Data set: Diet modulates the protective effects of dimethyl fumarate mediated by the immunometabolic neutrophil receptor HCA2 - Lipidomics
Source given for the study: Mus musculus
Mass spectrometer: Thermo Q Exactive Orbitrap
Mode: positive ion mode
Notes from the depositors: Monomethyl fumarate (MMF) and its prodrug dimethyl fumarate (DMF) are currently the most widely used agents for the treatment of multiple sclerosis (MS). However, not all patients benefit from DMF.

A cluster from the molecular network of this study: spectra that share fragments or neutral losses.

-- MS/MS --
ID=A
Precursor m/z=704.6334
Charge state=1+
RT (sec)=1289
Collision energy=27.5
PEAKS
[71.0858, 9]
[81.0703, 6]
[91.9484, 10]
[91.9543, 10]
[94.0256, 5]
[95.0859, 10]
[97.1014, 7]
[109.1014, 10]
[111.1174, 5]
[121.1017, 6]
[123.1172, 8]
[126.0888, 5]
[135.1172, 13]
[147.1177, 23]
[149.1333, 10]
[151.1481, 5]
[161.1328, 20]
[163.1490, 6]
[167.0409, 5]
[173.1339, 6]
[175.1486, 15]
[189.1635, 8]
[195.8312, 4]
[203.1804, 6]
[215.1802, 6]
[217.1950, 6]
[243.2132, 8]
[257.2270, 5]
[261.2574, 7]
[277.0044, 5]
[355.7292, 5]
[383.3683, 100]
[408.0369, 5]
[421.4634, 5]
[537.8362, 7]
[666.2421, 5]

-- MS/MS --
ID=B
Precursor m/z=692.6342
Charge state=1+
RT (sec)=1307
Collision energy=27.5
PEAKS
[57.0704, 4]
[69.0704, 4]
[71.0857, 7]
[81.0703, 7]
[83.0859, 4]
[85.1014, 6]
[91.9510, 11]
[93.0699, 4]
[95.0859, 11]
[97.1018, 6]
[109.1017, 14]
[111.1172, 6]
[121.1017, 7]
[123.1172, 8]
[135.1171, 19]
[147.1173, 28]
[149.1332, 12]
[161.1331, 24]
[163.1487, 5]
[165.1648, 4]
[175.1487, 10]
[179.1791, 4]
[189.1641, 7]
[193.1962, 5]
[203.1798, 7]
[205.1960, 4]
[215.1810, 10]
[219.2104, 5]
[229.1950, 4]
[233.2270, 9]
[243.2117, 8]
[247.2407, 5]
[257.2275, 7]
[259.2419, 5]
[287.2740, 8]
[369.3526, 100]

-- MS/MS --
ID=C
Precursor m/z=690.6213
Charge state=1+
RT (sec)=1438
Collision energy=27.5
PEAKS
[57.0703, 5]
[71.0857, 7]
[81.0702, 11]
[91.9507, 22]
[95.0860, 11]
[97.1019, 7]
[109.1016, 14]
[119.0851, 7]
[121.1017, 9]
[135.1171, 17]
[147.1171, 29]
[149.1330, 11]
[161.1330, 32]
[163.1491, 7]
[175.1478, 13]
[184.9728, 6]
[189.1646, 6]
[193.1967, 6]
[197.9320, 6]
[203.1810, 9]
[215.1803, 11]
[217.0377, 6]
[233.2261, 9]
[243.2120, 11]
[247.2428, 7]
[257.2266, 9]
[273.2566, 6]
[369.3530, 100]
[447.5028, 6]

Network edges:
B - C: 2.0129 (+H2)
A - C: 14.0121 (+CH2)

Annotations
B: Peaks explained: 369.3526 C27H45+, 161.1331 C12H17+, 149.1332 C11H17+, 147.1173 C11H15+, 135.1171 C10H15+, 109.1017 C8H13+. cholesteryl ester; CE 20:3; C47H78O2; [M+NH4]+.
C: Lipid: CE 20:4 (C47H76O2, [M+NH4]+).
A: Likely formula C48H78O2 ([M+NH4]+, ion C48H82NO2+).
